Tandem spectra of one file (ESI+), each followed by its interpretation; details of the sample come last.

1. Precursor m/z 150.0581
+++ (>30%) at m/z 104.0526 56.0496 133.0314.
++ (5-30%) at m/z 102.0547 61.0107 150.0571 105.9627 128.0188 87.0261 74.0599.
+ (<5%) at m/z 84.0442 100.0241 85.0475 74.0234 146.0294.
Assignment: Main product ions: 104.0526 C4H10NS+, 56.0496 C3H6N+. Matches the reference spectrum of Methionine. Formula C5H11NO2S, ion [M+H]+, structure CSCCC(N)C(=O)O. Class: Carboxylic acids and derivatives. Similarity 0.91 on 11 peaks. Retention 0.3 min.

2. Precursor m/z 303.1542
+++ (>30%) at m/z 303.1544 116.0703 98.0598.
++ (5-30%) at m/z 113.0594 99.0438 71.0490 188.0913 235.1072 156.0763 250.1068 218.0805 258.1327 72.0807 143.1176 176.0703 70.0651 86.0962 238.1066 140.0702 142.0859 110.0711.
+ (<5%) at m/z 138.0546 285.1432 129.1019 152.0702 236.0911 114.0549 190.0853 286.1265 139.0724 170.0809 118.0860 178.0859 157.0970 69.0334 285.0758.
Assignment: Assigned ions: 116.0703 C5H10NO2+, 98.0598 C5H8NO+. Composition C13H23N2O6+; not identified further. Retention 0.3 min.

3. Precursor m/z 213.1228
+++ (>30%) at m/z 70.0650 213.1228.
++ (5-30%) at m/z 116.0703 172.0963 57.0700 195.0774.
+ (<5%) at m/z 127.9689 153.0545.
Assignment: C10H17N2O3+; most likely C10H16N2O3 as [M+H]+. No structure assigned. Retention 0.4 min.
Possible structures for C10H16N2O3 [M+H]+ (probability): Pro-Pro, O=C(O)C1CCCN1C(=O)C1CCCN1 (26%) | other (74%)

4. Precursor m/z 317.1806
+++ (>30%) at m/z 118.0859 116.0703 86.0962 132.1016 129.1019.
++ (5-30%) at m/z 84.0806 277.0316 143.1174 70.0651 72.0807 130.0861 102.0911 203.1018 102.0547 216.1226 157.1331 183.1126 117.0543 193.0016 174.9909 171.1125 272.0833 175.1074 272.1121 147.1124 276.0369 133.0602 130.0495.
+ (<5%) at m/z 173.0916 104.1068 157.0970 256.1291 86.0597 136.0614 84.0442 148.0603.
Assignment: Assigned ions: 118.0859 C5H12NO2+, 116.0703 C5H10NO2+, 86.0962 C5H12N+. C13H25N4O5+; most likely C13H24N4O5 as [M+H]+. No structure assigned. Retention 0.4 min.

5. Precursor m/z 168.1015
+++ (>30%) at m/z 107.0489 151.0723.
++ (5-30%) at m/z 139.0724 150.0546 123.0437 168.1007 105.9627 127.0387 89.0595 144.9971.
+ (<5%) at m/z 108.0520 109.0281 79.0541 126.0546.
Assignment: Assigned ions: 123.0437 C7H7O2+, 107.0489 C7H7O+. Composition C9H14NO2+; not identified further. Retention 0.4 min.

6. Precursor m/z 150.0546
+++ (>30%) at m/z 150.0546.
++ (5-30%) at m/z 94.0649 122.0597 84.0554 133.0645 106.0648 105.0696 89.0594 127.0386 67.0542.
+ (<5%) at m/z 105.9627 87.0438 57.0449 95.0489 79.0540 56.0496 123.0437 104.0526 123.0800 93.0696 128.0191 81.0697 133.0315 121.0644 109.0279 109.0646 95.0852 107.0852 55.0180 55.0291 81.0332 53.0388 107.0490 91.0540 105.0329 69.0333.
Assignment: Composition C8H8NO2+; not identified further. Retention 0.4 min.

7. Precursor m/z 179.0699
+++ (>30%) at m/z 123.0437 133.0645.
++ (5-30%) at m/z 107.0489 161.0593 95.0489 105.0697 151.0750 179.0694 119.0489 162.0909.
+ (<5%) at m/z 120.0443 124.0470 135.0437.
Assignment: Peaks explained: 133.0645 C9H9O+, 123.0437 C7H7O2+. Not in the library, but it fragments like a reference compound (O=C1CCc2ccc(O)cc2O1) offset by +14.0157 = +CH2. So [M+H]+ of C10H10O3. Treat the relationship as a lead only. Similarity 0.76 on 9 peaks. Retention 0.5 min.

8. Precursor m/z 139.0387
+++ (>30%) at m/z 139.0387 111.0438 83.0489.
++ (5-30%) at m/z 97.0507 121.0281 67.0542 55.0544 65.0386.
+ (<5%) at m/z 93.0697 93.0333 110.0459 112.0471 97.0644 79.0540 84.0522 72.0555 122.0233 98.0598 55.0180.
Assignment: Main product ions: 121.0281 C7H5O2+, 111.0438 C6H7O2+, 93.0333 C6H5O+, 83.0489 C5H7O+, 67.0542 C5H7+, 55.0544 C4H7+. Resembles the [M+H]+ spectrum of 4-Methylcatechol (Cc1ccc(O)c(O)c1, m/z 125.0597); the precursor differs by +O -H2. Formula C7H6O3, [M+H]+. Treat the relationship as a lead only. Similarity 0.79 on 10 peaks. Retention 0.5 min.

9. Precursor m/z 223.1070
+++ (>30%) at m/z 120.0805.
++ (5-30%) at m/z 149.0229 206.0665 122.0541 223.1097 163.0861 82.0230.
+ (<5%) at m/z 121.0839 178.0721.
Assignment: Fragment formulas: 149.0229 C8H5O3+, 120.0805 C8H10N+. C11H15N2O3+; most likely C11H14N2O3 as [M+H]+. No structure assigned. Retention 0.6 min.

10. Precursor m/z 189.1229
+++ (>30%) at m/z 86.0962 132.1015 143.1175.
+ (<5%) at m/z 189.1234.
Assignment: Main product ions: 143.1175 C7H15N2O+, 132.1015 C6H14NO2+, 86.0962 C5H12N+. C8H17N2O3+; most likely C8H16N2O3 as [M+H]+. No structure assigned. Likely class: Carboxylic acids and derivatives. Retention 0.6 min.
Possible structures for C8H16N2O3 [M+H]+ (probability): Gly-Ile, CCC(C)C(NC(=O)CN)C(=O)O (15%) | Gly-Leu, CC(C)CC(NC(=O)CN)C(=O)O (12%) | other (73%)

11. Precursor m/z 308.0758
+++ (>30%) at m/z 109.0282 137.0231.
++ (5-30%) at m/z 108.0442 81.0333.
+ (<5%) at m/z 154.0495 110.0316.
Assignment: Assigned ions: 137.0231 C7H5O3+, 109.0282 C6H5O2+, 108.0442 C6H6NO+. Composition C14H14NO7+; not identified further. Retention 0.7 min.

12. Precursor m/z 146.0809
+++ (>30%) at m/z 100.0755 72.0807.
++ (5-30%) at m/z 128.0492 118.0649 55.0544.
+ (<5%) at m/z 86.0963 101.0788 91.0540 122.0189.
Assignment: Peaks explained: 100.0755 C5H10NO+, 72.0807 C4H10N+. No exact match. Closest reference: Gly-Val, CC(C)C(NC(=O)CN)C(=O)O ([M+H]+ 175.1077), shifted by -29.0265 (-CH3N). Formula C6H11NO3, [M+H]+. The link is tentative. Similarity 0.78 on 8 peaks. Retention 0.7 min.

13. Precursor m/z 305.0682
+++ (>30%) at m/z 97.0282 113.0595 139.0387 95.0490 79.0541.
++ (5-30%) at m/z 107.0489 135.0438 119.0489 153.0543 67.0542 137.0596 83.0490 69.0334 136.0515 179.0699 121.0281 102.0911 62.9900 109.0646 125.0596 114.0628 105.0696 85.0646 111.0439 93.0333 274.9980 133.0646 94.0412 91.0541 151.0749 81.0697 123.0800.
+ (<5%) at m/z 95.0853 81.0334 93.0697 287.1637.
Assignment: Ion formula probably C12H17O7S+. This ion alone may not settle the call. Retention 0.7 min.

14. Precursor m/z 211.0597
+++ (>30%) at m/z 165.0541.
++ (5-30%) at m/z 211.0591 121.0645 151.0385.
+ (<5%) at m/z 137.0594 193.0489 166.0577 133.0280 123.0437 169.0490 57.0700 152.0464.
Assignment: Level 3: related to the [M+H]+ ion of methyl 4,6-dihydroxy-2,3-dimethylbenzoate, COC(=O)c1c(O)cc(O)c(C)c1C, with +O -H2 (+13.9793 Da). Likely C10H10O5, observed as [M+H]+. The link is tentative. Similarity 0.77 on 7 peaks. Retention 0.9 min.

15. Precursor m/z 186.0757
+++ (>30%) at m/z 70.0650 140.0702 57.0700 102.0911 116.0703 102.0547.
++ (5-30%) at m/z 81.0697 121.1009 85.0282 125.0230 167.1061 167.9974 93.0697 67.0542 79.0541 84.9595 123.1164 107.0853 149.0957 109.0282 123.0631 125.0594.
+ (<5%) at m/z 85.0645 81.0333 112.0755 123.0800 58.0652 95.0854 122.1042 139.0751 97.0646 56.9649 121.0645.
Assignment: Peaks explained: 140.0702 C7H10NO2+, 70.0650 C4H8N+, 57.0700 C4H9+. Composition C8H12NO4+; not identified further. Retention 1.0 min.

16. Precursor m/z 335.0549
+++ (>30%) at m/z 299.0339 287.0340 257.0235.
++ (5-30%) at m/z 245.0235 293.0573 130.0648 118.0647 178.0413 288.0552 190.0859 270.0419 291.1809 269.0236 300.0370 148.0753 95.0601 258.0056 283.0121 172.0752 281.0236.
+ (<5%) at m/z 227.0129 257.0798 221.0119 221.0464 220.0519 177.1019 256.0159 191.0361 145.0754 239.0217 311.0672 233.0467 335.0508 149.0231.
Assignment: Fragment formulas: 299.0339 C13H13Cl2N2O2+, 287.0340 C12H13Cl2N2O2+, 257.0235 C11H11Cl2N2O+. C13H17Cl2N2O4+; most likely C13H16Cl2N2O4 as [M+H]+. No structure assigned. Likely class: Benzene and substituted derivatives. Retention 1.7 min.
Possible structures for C13H16Cl2N2O4 [M+H]+ (probability): CC(=O)Nc1ccc(C(O)C(CO)NC(=O)C(Cl)Cl)cc1 (44%) | other (56%)

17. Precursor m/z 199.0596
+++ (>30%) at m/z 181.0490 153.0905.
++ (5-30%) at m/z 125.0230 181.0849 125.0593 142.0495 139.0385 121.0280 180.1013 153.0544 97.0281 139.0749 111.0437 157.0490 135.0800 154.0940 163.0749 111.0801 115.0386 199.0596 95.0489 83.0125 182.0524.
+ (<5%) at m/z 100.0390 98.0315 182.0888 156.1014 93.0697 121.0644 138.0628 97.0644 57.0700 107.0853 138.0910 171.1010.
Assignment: Assigned ions: 181.0490 C9H9O4+, 125.0230 C6H5O3+. C9H11O5+; most likely C9H10O5 as [M+H]+. No structure assigned. Retention 2.0 min.

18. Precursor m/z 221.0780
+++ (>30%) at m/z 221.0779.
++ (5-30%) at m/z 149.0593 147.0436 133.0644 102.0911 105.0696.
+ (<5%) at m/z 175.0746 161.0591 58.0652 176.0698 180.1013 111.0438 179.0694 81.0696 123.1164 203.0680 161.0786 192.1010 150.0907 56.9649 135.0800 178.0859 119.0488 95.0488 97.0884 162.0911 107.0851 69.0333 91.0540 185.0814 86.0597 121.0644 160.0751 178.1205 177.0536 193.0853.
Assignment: Main product ions: 149.0593 C9H9O2+, 147.0436 C9H7O2+, 133.0644 C9H9O+. C10H14NaO4+; most likely C10H14O4 as [M+Na]+. No structure assigned. Retention 2.3 min.

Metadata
Mass spectrometer: Q Exactive
Method: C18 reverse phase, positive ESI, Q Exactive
Run type: pooled QC
Dataset: Chemical and Genetic Fungal Diversity
